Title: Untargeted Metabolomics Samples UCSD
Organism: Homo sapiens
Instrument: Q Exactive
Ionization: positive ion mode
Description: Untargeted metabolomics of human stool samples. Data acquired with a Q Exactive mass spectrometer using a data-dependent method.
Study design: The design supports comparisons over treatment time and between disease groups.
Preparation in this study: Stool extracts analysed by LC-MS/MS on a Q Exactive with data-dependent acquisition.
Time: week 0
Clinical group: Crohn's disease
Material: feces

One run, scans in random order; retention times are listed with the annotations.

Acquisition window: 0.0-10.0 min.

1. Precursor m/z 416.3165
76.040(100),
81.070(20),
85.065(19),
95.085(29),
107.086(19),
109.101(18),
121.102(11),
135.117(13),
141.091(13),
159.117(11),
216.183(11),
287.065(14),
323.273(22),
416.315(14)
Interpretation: The ion is C26H42NO3+. (p = 1.00). tR 4.3 min.
Assigned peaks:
- 76.040: C2H6NO2+
- 81.070: C6H9+
- 85.065: C5H9O+
- 95.085: C7H11+
- 107.086: C8H11+
- 109.101: C8H13+
- 121.102: C9H13+
- 135.117: C10H15+
- 141.091: C8H13O2+
- 159.117: C12H15+
- 323.273: C24H35+
- 416.315: C26H42NO3+ precursor

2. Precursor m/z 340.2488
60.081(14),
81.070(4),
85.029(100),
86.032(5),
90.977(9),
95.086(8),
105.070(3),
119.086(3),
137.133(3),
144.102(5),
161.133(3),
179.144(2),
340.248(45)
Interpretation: [M+H]+ of CAR 12:2, C19H33NO4 (rule-based lipid annotation). Double-bond position and branching are not determined. tR 4.1 min.
Assigned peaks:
- 60.081: C3H10N+
- 81.070: C6H9+
- 85.029: C4H5O2+
- 95.086: C7H11+
- 144.102: C7H14NO2+
- 340.248: C19H34NO4+ precursor

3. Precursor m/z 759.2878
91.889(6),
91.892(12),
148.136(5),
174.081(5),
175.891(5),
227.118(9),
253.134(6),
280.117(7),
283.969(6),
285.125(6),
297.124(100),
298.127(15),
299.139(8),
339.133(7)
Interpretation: The ion is C39H43N4O12+. (p = 0.95). tR 3.9 min.
Assigned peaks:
- 227.118: C14H15N2O+
- 253.134: C16H17N2O+
- 297.124: C17H17N2O3+
- 299.139: C17H19N2O3+

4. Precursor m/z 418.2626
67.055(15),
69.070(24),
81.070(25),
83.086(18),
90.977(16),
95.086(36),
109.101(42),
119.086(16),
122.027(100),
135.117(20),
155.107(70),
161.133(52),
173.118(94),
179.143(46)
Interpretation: C21H40NO5S+; most likely C21H39NO5S as [M+H]+. No structure assigned. (p = 0.91). tR 3.9 min.
Assigned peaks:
- 67.055: C5H7+
- 69.070: C5H9+
- 81.070: C6H9+
- 83.086: C6H11+
- 95.086: C7H11+
- 109.101: C8H13+
- 119.086: C9H11+
- 122.027: C3H8NO2S+
- 135.117: C10H15+
- 155.107: C9H15O2+
- 161.133: C12H17+
- 173.118: C9H17O3+
- 179.143: C12H19O+

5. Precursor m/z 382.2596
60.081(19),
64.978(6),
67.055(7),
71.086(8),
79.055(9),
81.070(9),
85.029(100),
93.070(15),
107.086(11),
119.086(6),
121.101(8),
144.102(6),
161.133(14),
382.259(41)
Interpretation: CAR 14:3;O, C21H35NO5, [M+H]+; acylcarnitine by its class-specific fragments. Only the carbons, unsaturation and extra oxygens of the chain are known. tR 3.8 min.
Assigned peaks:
- 60.081: C3H10N+
- 67.055: C5H7+
- 71.086: C5H11+
- 79.055: C6H7+
- 81.070: C6H9+
- 85.029: C4H5O2+
- 93.070: C7H9+
- 107.086: C8H11+
- 119.086: C9H11+
- 121.101: C9H13+
- 144.102: C7H14NO2+
- 161.133: C12H17+
- 382.259: C21H36NO5+ precursor

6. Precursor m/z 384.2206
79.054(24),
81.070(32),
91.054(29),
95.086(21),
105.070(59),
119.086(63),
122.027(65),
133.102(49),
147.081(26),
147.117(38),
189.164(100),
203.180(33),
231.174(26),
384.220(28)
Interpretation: C20H34NO4S+; most likely C20H33NO4S as [M+H]+. No structure assigned. (p = 0.72). tR 4.5 min.
Assigned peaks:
- 79.054: C6H7+
- 81.070: C6H9+
- 91.054: C7H7+
- 95.086: C7H11+
- 105.070: C8H9+
- 119.086: C9H11+
- 122.027: C3H8NO2S+
- 133.102: C10H13+
- 147.081: C10H11O+
- 147.117: C11H15+
- 189.164: C14H21+
- 203.180: C15H23+
- 231.174: C16H23O+
- 384.220: C20H34NO4S+ precursor

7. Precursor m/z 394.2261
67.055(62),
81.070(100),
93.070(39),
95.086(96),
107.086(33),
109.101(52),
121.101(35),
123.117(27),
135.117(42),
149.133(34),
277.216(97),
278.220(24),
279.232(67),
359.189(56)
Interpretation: C18H36NO6S+; most likely C18H32O6S as [M+NH4]+. No structure assigned. (p = 0.91). tR 4.0 min.
Assigned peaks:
- 67.055: C5H7+
- 81.070: C6H9+
- 93.070: C7H9+
- 95.086: C7H11+
- 107.086: C8H11+
- 109.101: C8H13+
- 121.101: C9H13+
- 123.117: C9H15+
- 135.117: C10H15+
- 149.133: C11H17+
- 359.189: C18H31O5S+

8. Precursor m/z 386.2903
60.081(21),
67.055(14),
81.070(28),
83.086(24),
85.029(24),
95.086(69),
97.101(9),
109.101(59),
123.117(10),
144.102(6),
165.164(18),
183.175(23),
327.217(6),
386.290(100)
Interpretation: The ion is C21H40NO5+. (p = 1.00). tR 4.3 min.
Assigned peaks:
- 60.081: C3H10N+
- 67.055: C5H7+
- 81.070: C6H9+
- 83.086: C6H11+
- 85.029: C4H5O2+
- 95.086: C7H11+
- 97.101: C7H13+
- 109.101: C8H13+
- 123.117: C9H15+
- 144.102: C7H14NO2+
- 165.164: C12H21+
- 183.175: C12H23O+
- 327.217: C18H31O5+
- 386.290: C21H40NO5+ precursor

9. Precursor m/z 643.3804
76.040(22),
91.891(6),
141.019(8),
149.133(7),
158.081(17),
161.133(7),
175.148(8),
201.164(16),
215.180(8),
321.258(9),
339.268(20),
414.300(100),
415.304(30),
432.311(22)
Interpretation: C32H55N2O11+; most likely C32H51NO11 as [M+NH4]+. No structure assigned. (p = 0.94). tR 3.9 min.
Assigned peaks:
- 76.040: C2H6NO2+
- 141.019: C6H5O4+
- 149.133: C11H17+
- 158.081: C7H12NO3+
- 161.133: C12H17+
- 175.148: C13H19+
- 201.164: C15H21+
- 215.180: C16H23+
- 321.258: C24H33+
- 339.268: C24H35O+
- 414.300: C26H40NO3+
- 432.311: C26H42NO4+
Possible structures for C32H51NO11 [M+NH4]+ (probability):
- Glycochenodeoxycholic acid 3-glucuronide, CC(CCC(=O)NCC(=O)O)C1CCC2C3C(O)CC4CC(OC5OC(C(=O)O)C(O)C(O)C5O)CCC4(C)C3CCC12C: 30%
- not listed: 70%

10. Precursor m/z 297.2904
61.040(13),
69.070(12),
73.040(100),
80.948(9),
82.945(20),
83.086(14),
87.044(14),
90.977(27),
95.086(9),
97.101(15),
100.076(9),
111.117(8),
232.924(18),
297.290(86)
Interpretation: C18H37N2O+; most likely C18H36N2O as [M+H]+. No structure assigned. (p = 0.90). tR 5.2 min.
Assigned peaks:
- 69.070: C5H9+
- 73.040: C2H5N2O+
- 83.086: C6H11+
- 95.086: C7H11+
- 97.101: C7H13+
- 100.076: C5H10NO+
- 111.117: C8H15+
- 297.290: C18H37N2O+ precursor
Possible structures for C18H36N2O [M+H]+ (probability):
- [(Z)-heptadec-8-enyl]urea, CCCCCCCCC=CCCCCCCCNC(N)=O: 51%
- not listed: 49%

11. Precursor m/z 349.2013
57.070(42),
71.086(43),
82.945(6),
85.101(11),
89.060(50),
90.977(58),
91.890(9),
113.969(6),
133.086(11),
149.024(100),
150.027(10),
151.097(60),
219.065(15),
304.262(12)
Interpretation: C20H29O5+; most likely C20H28O5 as [M+H]+. No structure assigned. Likely class: Benzene and substituted derivatives. (p = 0.98). tR 6.1 min.
Assigned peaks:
- 57.070: C4H9+
- 71.086: C5H11+
- 85.101: C6H13+
- 149.024: C8H5O3+
- 151.097: C6H15O4+
- 219.065: C12H11O4+

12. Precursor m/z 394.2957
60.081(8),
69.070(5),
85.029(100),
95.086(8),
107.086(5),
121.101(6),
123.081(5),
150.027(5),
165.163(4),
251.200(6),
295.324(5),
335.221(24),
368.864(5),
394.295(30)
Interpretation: Level 3: CAR 16:3 | C23H39NO4 | [M+H]+. tR 5.0 min.
Assigned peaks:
- 60.081: C3H10N+
- 69.070: C5H9+
- 85.029: C4H5O2+
- 95.086: C7H11+
- 107.086: C8H11+
- 121.101: C9H13+
- 123.081: C8H11O+
- 251.200: C16H27O2+
- 394.295: C23H40NO4+ precursor

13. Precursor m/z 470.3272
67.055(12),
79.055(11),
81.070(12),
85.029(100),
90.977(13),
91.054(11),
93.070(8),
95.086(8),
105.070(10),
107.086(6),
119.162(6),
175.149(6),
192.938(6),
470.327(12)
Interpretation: The ion is C29H44NO4+. Likely class: Fatty Acyls. (p = 0.94). tR 5.2 min.
Assigned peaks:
- 67.055: C5H7+
- 79.055: C6H7+
- 81.070: C6H9+
- 85.029: C4H5O2+
- 91.054: C7H7+
- 93.070: C7H9+
- 95.086: C7H11+
- 105.070: C8H9+
- 107.086: C8H11+
- 175.149: C13H19+
- 470.327: C29H44NO4+ precursor

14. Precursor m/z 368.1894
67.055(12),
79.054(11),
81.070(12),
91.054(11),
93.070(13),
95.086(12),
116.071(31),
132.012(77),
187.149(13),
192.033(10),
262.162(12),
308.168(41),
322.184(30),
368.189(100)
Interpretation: C19H30NO4S+; most likely C19H29NO4S as [M+H]+. No structure assigned. (p = 0.91). tR 4.1 min.
Assigned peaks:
- 67.055: C5H7+
- 79.054: C6H7+
- 81.070: C6H9+
- 91.054: C7H7+
- 93.070: C7H9+
- 95.086: C7H11+
- 116.071: C5H10NO2+
- 132.012: C4H6NO2S+
- 187.149: C14H19+
- 192.033: C6H10NO4S+
- 262.162: C16H24NS+
- 308.168: C17H26NO2S+
- 322.184: C18H28NO2S+
- 368.189: C19H30NO4S+ precursor

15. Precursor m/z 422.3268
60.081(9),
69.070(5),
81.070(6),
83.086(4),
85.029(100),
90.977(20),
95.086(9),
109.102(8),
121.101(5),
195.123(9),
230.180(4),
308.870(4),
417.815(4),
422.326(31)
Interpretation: The ion is C25H44NO4+. (p = 1.00). tR 5.2 min.
Assigned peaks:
- 60.081: C3H10N+
- 69.070: C5H9+
- 81.070: C6H9+
- 83.086: C6H11+
- 85.029: C4H5O2+
- 95.086: C7H11+
- 109.102: C8H13+
- 121.101: C9H13+
- 422.326: C25H44NO4+ precursor

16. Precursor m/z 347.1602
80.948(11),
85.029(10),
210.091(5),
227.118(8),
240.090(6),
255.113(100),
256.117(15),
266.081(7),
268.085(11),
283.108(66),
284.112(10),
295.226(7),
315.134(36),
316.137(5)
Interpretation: C18H23N2O5+; most likely C18H22N2O5 as [M+H]+. No structure assigned. (p = 0.94). tR 3.6 min.
Assigned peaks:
- 85.029: C4H5O2+
- 210.091: C14H12NO+
- 227.118: C14H15N2O+
- 255.113: C15H15N2O2+
- 266.081: C16H12NO3+
- 268.085: C15H12N2O3+•
- 283.108: C16H15N2O3+
- 315.134: C17H19N2O4+

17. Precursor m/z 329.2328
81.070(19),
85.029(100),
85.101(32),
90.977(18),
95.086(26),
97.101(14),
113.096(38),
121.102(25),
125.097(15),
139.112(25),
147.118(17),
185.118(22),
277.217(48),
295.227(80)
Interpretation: The ion is C18H33O5+. Another ion of the same compound would help confirm this. (p = 0.92). tR 4.1 min.
Assigned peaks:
- 81.070: C6H9+
- 85.029: C4H5O2+
- 85.101: C6H13+
- 95.086: C7H11+
- 97.101: C7H13+
- 113.096: C7H13O+
- 121.102: C9H13+
- 125.097: C8H13O+
- 139.112: C9H15O+
- 147.118: C11H15+
- 185.118: C10H17O3+

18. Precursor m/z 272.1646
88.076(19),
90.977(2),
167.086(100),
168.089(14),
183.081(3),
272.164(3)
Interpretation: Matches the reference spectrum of Diphenhydramine-N-oxide. Formula C17H21NO2, ion [M+H]+, structure C[N+](C)([O-])CCOC(c1ccccc1)c1ccccc1. tR 3.6 min.
Assigned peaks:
- 88.076: C4H10NO+ from *CC[N+](C)(C)[O-]
- 167.086: C13H11+ from *C(c1ccccc1)c1ccccc1
- 272.164: C17H22NO2+ precursor

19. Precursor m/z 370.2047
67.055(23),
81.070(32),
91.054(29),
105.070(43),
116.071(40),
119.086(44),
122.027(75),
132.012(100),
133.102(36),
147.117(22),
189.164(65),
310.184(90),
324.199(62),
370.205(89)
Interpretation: C19H32NO4S+; most likely C19H31NO4S as [M+H]+. No structure assigned. Likely class: Carboxylic acids and derivatives. (p = 0.93). tR 4.2 min.
Assigned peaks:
- 67.055: C5H7+
- 81.070: C6H9+
- 91.054: C7H7+
- 105.070: C8H9+
- 116.071: C5H10NO2+
- 119.086: C9H11+
- 122.027: C3H8NO2S+
- 132.012: C4H6NO2S+
- 133.102: C10H13+
- 147.117: C11H15+
- 189.164: C14H21+
- 310.184: C17H28NO2S+
- 324.199: C18H30NO2S+
- 370.205: C19H32NO4S+ precursor

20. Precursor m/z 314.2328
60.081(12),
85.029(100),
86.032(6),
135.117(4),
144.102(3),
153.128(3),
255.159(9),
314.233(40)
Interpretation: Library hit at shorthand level: CAR 10:1 | C17H32NO4 | [M]+. tR 3.8 min.
Assigned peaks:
- 60.081: C3H10N+
- 85.029: C4H5O2+
- 135.117: C10H15+
- 153.128: C10H17O+
- 255.159: C14H23O4+
- 314.233: C17H32NO4+ precursor

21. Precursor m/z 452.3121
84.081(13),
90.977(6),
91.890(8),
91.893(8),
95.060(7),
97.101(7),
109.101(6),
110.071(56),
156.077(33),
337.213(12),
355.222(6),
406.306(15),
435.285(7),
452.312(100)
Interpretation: C24H42N3O5+; most likely C24H41N3O5 as [M+H]+. No structure assigned. (p = 0.92). tR 3.6 min.
Assigned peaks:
- 84.081: C5H10N+
- 95.060: C5H7N2+
- 97.101: C7H13+
- 109.101: C8H13+
- 110.071: C5H8N3+
- 156.077: C6H10N3O2+
- 337.213: C18H29N2O4+
- 355.222: C18H31N2O5+
- 406.306: C23H40N3O3+
- 435.285: C24H39N2O5+
- 452.312: C24H42N3O5+ precursor
Possible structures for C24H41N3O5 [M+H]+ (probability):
- O=C(O)CCCCCCCCCCCCCCCCC(=O)NC(Cc1cnc[nH]1)C(=O)O (in silico): 14%
- O=C(CCCCCCCC1OC1CCCCCCCCO)NC(Cc1cnc[nH]1)C(=O)O (in silico): 6%
- not listed: 80%

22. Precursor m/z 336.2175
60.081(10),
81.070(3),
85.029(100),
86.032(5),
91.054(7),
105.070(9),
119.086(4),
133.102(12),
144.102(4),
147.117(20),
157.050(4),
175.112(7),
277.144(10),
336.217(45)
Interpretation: The ion is C19H30NO4+. Likely class: Fatty Acyls. (p = 1.00). tR 3.5 min.
Assigned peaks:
- 60.081: C3H10N+
- 85.029: C4H5O2+
- 91.054: C7H7+
- 105.070: C8H9+
- 119.086: C9H11+
- 133.102: C10H13+
- 147.117: C11H15+
- 175.112: C12H15O+
- 277.144: C16H21O4+
- 336.217: C19H30NO4+ precursor

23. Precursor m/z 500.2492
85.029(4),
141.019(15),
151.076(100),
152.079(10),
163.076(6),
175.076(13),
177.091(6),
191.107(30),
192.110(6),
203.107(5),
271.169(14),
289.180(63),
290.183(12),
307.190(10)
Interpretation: C24H38NO10+; most likely C24H34O10 as [M+NH4]+. No structure assigned. (p = 0.99). tR 3.8 min.
Assigned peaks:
- 85.029: C4H5O2+
- 141.019: C6H5O4+
- 151.076: C9H11O2+
- 163.076: C10H11O2+
- 175.076: C11H11O2+
- 177.091: C11H13O2+
- 191.107: C12H15O2+
- 203.107: C13H15O2+
- 271.169: C18H23O2+
- 289.180: C18H25O3+
- 307.190: C18H27O4+
